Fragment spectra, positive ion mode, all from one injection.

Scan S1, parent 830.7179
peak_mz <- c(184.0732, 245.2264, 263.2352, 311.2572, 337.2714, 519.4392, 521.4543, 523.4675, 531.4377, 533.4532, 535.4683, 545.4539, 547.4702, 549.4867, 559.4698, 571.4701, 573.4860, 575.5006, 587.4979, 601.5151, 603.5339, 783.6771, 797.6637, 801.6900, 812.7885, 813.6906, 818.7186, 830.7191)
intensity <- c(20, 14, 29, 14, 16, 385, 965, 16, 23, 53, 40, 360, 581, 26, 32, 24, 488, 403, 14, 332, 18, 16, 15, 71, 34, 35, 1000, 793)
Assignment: Composition C52H96NO6+; not identified further. Confidence 0.98. Retention time: 9.9 min.
Annotated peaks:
m/z 830.7191 C52H96NO6+ precursor
m/z 601.5151 C39H69O4+
m/z 575.5006 C37H67O4+
m/z 573.4860 C37H65O4+
m/z 547.4702 C35H63O4+
m/z 545.4539 C35H61O4+
m/z 533.4532 C34H61O4+
m/z 521.4543 C33H61O4+
m/z 519.4392 C33H59O4+

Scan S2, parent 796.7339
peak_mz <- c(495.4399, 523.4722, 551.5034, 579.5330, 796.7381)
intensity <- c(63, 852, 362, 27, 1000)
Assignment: C49H98NO6+; most likely C49H94O6 as [M+NH4]+. No structure assigned. Confidence 0.97. Retention time: 10.4 min.
Annotated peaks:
m/z 796.7381 C49H98NO6+ precursor
m/z 551.5034 C35H67O4+
m/z 523.4722 C33H63O4+
m/z 495.4399 C31H59O4+

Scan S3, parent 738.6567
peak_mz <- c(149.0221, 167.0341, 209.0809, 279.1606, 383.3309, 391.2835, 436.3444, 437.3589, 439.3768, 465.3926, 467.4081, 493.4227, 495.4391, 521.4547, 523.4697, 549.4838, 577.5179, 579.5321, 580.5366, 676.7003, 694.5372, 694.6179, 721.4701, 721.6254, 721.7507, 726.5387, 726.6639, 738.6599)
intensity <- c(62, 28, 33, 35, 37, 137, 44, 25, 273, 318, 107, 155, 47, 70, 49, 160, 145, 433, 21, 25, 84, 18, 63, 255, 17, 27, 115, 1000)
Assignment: Composition C45H88NO6+; not identified further. Confidence 0.91. Retention time: 9.6 min.
Annotated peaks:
m/z 738.6599 C45H88NO6+ precursor
m/z 579.5321 C37H71O4+
m/z 577.5179 C37H69O4+
m/z 549.4838 C35H65O4+
m/z 523.4697 C33H63O4+
m/z 521.4547 C33H61O4+
m/z 495.4391 C31H59O4+
m/z 493.4227 C31H57O4+
m/z 467.4081 C29H55O4+
m/z 465.3926 C29H53O4+
m/z 439.3768 C27H51O4+
m/z 437.3589 C27H49O4+
m/z 391.2835 C24H39O4+
m/z 383.3309 C27H43O+
m/z 209.0809 C11H13O4+
m/z 167.0341 C8H7O4+
m/z 149.0221 C8H5O3+

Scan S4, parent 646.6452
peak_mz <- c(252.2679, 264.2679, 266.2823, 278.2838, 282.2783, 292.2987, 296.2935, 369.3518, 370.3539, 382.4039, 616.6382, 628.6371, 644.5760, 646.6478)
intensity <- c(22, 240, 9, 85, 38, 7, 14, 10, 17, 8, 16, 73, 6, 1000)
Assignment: [M+H-H2O]+ of Cer 43:1;O2, C43H85NO3 (rule-based lipid annotation). Retention time: 9.2 min.
Annotated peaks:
m/z 646.6478 C43H84NO2+ precursor
m/z 628.6371 C43H82NO+ (H2O lost)
m/z 616.6382 C42H82NO+ (CH2O lost)
m/z 296.2935 C19H38NO+
m/z 282.2783 C18H36NO+
m/z 278.2838 C19H36N+
m/z 264.2679 C18H34N+
m/z 252.2679 C17H34N+

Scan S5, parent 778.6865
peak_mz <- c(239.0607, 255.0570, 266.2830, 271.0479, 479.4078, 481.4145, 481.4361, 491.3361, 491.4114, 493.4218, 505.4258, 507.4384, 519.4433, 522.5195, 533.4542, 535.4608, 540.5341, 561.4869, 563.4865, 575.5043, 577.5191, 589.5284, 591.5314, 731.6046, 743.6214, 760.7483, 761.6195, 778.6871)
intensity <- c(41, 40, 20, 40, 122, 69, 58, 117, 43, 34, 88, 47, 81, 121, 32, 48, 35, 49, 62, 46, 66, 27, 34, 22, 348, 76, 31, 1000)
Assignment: triacylglycerol; TG 45:2; C48H88O6; [M+NH4]+. Retention time: 9.8 min.
Annotated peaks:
m/z 778.6871 C48H92NO6+ precursor
m/z 591.5314 C38H71O4+
m/z 577.5191 C37H69O4+
m/z 575.5043 C37H67O4+
m/z 563.4865 C35H65NO4+•
m/z 561.4869 C36H65O4+
m/z 540.5341 C34H70NO3+
m/z 535.4608 C33H61NO4+•
m/z 533.4542 C34H61O4+
m/z 519.4433 C33H59O4+
m/z 507.4384 C32H59O4+
m/z 505.4258 C32H57O4+
m/z 493.4218 C31H57O4+
m/z 491.4114 C31H55O4+
m/z 479.4078 C30H55O4+
m/z 266.2830 C18H36N+

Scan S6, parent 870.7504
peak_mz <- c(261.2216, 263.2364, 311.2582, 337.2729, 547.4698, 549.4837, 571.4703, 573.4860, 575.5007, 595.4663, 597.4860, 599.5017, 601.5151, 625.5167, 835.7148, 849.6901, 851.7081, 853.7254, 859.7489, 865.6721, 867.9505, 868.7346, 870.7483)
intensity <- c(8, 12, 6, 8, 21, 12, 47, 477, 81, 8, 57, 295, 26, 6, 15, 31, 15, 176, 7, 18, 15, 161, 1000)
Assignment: Composition C55H100NO6+; not identified further. Confidence 1.00. Retention time: 10.0 min.
Annotated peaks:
m/z 870.7483 C55H100NO6+ precursor
m/z 853.7254 C55H97O6+ (NH3 lost)
m/z 601.5151 C39H69O4+
m/z 599.5017 C39H67O4+
m/z 597.4860 C39H65O4+
m/z 575.5007 C37H67O4+
m/z 573.4860 C37H65O4+
m/z 571.4703 C37H63O4+
m/z 547.4698 C35H63O4+

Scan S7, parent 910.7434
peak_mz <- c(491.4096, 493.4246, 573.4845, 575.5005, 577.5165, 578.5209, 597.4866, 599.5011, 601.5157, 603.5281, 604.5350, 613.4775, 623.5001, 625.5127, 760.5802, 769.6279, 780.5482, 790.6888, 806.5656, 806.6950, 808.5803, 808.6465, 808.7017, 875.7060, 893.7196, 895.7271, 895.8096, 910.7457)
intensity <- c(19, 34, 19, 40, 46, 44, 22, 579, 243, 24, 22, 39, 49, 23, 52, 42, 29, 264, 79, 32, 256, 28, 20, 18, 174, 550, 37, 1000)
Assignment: Composition C57H100NO7+; not identified further. Confidence 0.91. Retention time: 9.7 min.
Annotated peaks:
m/z 910.7457 C57H100NO7+ precursor
m/z 895.7271 C56H97NO7+•
m/z 893.7196 C57H97O7+ (NH3 lost)
m/z 808.6465 C51H86NO6+
m/z 769.6279 C49H85O6+
m/z 623.5001 C41H67O4+
m/z 601.5157 C39H69O4+
m/z 599.5011 C39H67O4+
m/z 577.5165 C37H69O4+
m/z 575.5005 C37H67O4+
m/z 493.4246 C31H57O4+

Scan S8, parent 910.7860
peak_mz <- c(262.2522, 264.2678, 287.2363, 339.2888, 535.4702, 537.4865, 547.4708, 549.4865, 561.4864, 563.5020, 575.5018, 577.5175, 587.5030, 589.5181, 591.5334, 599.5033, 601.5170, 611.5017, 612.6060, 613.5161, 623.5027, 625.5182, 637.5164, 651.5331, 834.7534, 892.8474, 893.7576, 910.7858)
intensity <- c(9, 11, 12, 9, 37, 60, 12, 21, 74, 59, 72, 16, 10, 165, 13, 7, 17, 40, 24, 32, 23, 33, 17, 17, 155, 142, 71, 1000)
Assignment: Composition C58H104NO6+; not identified further. Confidence 0.99. Retention time: 10.3 min.
Annotated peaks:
m/z 910.7858 C58H104NO6+ precursor
m/z 893.7576 C58H101O6+ (NH3 lost)
m/z 834.7534 C52H100NO6+ (C6H4 lost)
m/z 651.5331 C43H71O4+
m/z 637.5164 C42H69O4+
m/z 625.5182 C41H69O4+
m/z 623.5027 C41H67O4+
m/z 613.5161 C40H69O4+
m/z 612.6060 C42H78NO+
m/z 611.5017 C40H67O4+
m/z 601.5170 C39H69O4+
m/z 599.5033 C39H67O4+
m/z 591.5334 C38H71O4+
m/z 589.5181 C38H69O4+
m/z 587.5030 C38H67O4+
m/z 577.5175 C37H69O4+
m/z 575.5018 C37H67O4+
m/z 563.5020 C36H67O4+
m/z 561.4864 C36H65O4+
m/z 549.4865 C35H65O4+
m/z 547.4708 C35H63O4+
m/z 537.4865 C34H65O4+
m/z 535.4702 C34H63O4+
m/z 339.2888 C21H39O3+
m/z 287.2363 C20H31O+
m/z 264.2678 C18H34N+
m/z 262.2522 C18H32N+

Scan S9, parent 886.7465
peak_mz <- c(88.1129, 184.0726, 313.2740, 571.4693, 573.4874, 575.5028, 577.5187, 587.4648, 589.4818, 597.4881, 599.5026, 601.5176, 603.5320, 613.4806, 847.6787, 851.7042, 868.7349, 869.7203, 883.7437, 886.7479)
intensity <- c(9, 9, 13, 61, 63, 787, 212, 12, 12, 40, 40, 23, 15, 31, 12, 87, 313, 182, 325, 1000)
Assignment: Composition C55H100NO7+; not identified further. Confidence 0.99. Retention time: 9.8 min.
Annotated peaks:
m/z 886.7479 C55H100NO7+ precursor
m/z 869.7203 C55H97O7+ (NH3 lost)
m/z 868.7349 C55H98NO6+ (H2O lost)
m/z 599.5026 C39H67O4+
m/z 597.4881 C39H65O4+
m/z 577.5187 C37H69O4+
m/z 575.5028 C37H67O4+
m/z 573.4874 C37H65O4+
m/z 571.4693 C37H63O4+

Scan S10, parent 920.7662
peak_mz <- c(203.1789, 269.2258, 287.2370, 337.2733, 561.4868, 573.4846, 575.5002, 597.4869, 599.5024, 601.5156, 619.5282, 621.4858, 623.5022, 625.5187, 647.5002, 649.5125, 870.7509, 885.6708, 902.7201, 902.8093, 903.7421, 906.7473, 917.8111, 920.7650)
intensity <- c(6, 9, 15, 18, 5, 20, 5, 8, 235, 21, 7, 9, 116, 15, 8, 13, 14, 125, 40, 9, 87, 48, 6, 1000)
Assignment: Composition C59H102NO6+; not identified further. Confidence 1.00. Retention time: 10.0 min.
Annotated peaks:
m/z 920.7650 C59H102NO6+ precursor
m/z 906.7473 C58H100NO6+ (CH2 lost)
m/z 903.7421 C59H99O6+ (NH3 lost)
m/z 870.7509 C55H100NO6+ (C4H2 lost)
m/z 625.5187 C41H69O4+
m/z 623.5022 C41H67O4+
m/z 601.5156 C39H69O4+
m/z 599.5024 C39H67O4+
m/z 573.4846 C37H65O4+
m/z 337.2733 C21H37O3+
m/z 287.2370 C20H31O+

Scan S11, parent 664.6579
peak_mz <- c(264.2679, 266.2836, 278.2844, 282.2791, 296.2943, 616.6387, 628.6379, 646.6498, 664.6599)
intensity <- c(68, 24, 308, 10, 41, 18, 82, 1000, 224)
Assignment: C43H86NO3+; most likely C43H85NO3 as [M+H]+. No structure assigned. Likely class: Sphingolipids. Confidence 0.99. Retention time: 9.1 min.
Annotated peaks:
m/z 664.6599 C43H86NO3+ precursor
m/z 646.6498 C43H84NO2+ (H2O lost)
m/z 628.6379 C43H82NO+ (2 H2O lost)
m/z 296.2943 C19H38NO+
m/z 278.2844 C19H36N+
m/z 264.2679 C18H34N+

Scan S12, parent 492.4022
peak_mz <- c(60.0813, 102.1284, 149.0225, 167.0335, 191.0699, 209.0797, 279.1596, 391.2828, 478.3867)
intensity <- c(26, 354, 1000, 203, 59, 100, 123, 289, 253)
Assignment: Composition C30H54NO4+; not identified further. Confidence 0.93. Retention time: 8.9 min.
Annotated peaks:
m/z 478.3867 C29H52NO4+ (CH2 lost)
m/z 391.2828 C24H39O4+
m/z 279.1596 C16H23O4+
m/z 209.0797 C11H13O4+
m/z 191.0699 C11H11O3+
m/z 167.0335 C8H7O4+
m/z 149.0225 C8H5O3+
m/z 102.1284 C6H16N+

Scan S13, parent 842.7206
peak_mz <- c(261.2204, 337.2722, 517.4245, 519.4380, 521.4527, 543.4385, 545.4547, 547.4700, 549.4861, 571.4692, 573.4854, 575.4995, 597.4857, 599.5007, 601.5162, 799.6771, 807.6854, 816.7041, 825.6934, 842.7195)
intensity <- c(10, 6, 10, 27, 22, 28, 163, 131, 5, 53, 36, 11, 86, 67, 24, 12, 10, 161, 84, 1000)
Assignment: Composition C53H96NO6+; not identified further. Confidence 1.00. Retention time: 9.8 min.
Annotated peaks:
m/z 842.7195 C53H96NO6+ precursor
m/z 825.6934 C53H93O6+ (NH3 lost)
m/z 816.7041 C51H94NO6+ (C2H2 lost)
m/z 807.6854 C53H91O5+ (H2O + NH3 lost)
m/z 799.6771 C51H91O6+ (C2H5N lost)
m/z 601.5162 C39H69O4+
m/z 599.5007 C39H67O4+
m/z 597.4857 C39H65O4+
m/z 575.4995 C37H67O4+
m/z 573.4854 C37H65O4+
m/z 571.4692 C37H63O4+
m/z 547.4700 C35H63O4+
m/z 545.4547 C35H61O4+
m/z 543.4385 C35H59O4+
m/z 521.4527 C33H61O4+
m/z 519.4380 C33H59O4+
m/z 517.4245 C33H57O4+
m/z 261.2204 C18H29O+

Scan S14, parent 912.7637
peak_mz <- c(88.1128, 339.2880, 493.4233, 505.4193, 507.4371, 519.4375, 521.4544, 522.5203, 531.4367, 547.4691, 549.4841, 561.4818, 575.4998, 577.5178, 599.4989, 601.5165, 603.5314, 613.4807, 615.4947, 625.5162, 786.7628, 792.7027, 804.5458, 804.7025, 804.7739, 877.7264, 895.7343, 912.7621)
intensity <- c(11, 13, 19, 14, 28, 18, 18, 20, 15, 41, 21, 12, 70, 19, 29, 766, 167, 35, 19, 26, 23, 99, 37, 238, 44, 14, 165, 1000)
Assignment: Composition C57H102NO7+; not identified further. Confidence 0.99. Retention time: 9.9 min.
Annotated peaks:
m/z 912.7621 C57H102NO7+ precursor
m/z 895.7343 C57H99O7+ (NH3 lost)
m/z 804.7025 C50H94NO6+
m/z 613.4807 C39H65O5+
m/z 603.5314 C39H71O4+
m/z 601.5165 C39H69O4+
m/z 575.4998 C37H67O4+
m/z 547.4691 C35H63O4+

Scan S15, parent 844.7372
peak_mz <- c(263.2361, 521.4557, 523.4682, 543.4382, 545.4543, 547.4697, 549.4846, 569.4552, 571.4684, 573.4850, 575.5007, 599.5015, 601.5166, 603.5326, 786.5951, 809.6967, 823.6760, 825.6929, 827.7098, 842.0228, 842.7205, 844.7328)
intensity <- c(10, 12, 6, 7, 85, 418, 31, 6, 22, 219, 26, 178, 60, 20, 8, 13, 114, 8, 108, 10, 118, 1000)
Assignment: Composition C53H98NO6+; not identified further. Confidence 1.00. Retention time: 9.9 min.
Annotated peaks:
m/z 844.7328 C53H98NO6+ precursor
m/z 827.7098 C53H95O6+ (NH3 lost)
m/z 603.5326 C39H71O4+
m/z 601.5166 C39H69O4+
m/z 599.5015 C39H67O4+
m/z 575.5007 C37H67O4+
m/z 573.4850 C37H65O4+
m/z 571.4684 C37H63O4+
m/z 549.4846 C35H65O4+
m/z 547.4697 C35H63O4+
m/z 545.4543 C35H61O4+

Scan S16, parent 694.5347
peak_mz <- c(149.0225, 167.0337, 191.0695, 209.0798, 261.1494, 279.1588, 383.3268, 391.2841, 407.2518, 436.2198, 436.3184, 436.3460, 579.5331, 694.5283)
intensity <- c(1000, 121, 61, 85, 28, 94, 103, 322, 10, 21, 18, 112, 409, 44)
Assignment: Composition C37H77NO8P+; not identified further. Likely class: Glycerophospholipids. Confidence 0.90. Retention time: 9.6 min.
Annotated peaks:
m/z 279.1588 C16H23O4+
m/z 209.0798 C11H13O4+
m/z 191.0695 C11H11O3+
m/z 167.0337 C8H7O4+
m/z 149.0225 C8H5O3+

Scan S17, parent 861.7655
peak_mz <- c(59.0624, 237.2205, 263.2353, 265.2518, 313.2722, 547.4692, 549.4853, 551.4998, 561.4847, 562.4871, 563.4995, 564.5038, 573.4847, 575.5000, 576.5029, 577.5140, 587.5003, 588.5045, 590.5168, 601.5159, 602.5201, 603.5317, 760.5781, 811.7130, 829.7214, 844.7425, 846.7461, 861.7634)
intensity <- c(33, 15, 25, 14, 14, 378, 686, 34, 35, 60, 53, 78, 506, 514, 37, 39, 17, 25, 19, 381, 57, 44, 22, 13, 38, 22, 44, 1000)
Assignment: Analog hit: TG 50:4 | [M+NH4]+ | delta +17.0265 | +H3N. (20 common, 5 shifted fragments) That gives C53H101N2O6+. Treat the relationship as a lead only. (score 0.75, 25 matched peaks). Retention time: 10.2 min.
Annotated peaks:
m/z 861.7634 C53H101N2O6+ precursor
m/z 844.7425 C53H98NO6+ (NH3 lost)
m/z 590.5168 C37H68NO4+
m/z 577.5140 C32H69N2O6+
m/z 551.4998 C35H67O4+
m/z 313.2722 C19H37O3+
m/z 265.2518 C18H33O+
m/z 263.2353 C18H31O+
m/z 237.2205 C16H29O+

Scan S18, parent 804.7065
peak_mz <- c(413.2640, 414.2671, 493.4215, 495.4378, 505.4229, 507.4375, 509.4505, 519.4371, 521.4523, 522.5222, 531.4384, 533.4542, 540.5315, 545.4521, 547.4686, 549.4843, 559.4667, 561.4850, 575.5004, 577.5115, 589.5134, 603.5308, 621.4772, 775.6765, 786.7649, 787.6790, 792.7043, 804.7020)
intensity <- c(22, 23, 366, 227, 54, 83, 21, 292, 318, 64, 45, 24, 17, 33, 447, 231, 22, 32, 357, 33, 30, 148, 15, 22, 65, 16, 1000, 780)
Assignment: Composition C50H94NO6+; not identified further. Confidence 0.99. Retention time: 9.9 min.
Annotated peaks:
m/z 804.7020 C50H94NO6+ precursor
m/z 603.5308 C39H71O4+
m/z 575.5004 C37H67O4+
m/z 549.4843 C35H65O4+
m/z 547.4686 C35H63O4+
m/z 531.4384 C34H59O4+
m/z 522.5222 C34H68NO2+
m/z 521.4523 C33H61O4+
m/z 519.4371 C33H59O4+
m/z 507.4375 C32H59O4+
m/z 505.4229 C32H57O4+
m/z 495.4378 C31H59O4+
m/z 493.4215 C31H57O4+

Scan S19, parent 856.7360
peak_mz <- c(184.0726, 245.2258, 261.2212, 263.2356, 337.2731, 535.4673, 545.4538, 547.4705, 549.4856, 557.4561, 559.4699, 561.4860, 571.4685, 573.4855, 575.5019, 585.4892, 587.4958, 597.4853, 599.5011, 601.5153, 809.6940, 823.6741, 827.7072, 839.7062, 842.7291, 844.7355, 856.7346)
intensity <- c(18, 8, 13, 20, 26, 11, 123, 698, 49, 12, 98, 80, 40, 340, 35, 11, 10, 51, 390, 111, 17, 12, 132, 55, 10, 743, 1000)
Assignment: Composition C54H98NO6+; not identified further. Confidence 0.99. Retention time: 9.9 min.
Annotated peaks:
m/z 856.7346 C54H98NO6+ precursor
m/z 839.7062 C54H95O6+ (NH3 lost)
m/z 827.7072 C53H95O6+ (CH3N lost)
m/z 601.5153 C39H69O4+
m/z 599.5011 C39H67O4+
m/z 597.4853 C39H65O4+
m/z 575.5019 C37H67O4+
m/z 573.4855 C37H65O4+
m/z 571.4685 C37H63O4+
m/z 561.4860 C36H65O4+
m/z 559.4699 C36H63O4+
m/z 549.4856 C35H65O4+
m/z 547.4705 C35H63O4+
m/z 545.4538 C35H61O4+

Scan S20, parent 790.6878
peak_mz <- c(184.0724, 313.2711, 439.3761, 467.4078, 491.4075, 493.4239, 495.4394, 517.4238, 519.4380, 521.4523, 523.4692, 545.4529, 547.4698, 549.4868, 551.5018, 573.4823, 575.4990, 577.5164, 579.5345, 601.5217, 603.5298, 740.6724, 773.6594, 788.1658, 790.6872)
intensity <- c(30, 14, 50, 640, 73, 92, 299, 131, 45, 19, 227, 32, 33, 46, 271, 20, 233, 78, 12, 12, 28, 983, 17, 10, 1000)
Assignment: Composition C49H92NO6+; not identified further. Confidence 0.93. Retention time: 9.8 min.
Annotated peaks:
m/z 790.6872 C49H92NO6+ precursor
m/z 740.6724 C45H90NO6+ (C4H2 lost)
m/z 577.5164 C37H69O4+
m/z 575.4990 C37H67O4+
m/z 551.5018 C35H67O4+
m/z 549.4868 C35H65O4+
m/z 523.4692 C33H63O4+
m/z 519.4380 C33H59O4+
m/z 517.4238 C33H57O4+
m/z 495.4394 C31H59O4+
m/z 493.4239 C31H57O4+
m/z 491.4075 C31H55O4+
m/z 467.4078 C29H55O4+
m/z 439.3761 C27H51O4+

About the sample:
Source: Homo sapiens
Material: plasma
Dataset: Metabolomics Workbench ST000668 - GNPS - Diet manipulation on the lipidome
Repository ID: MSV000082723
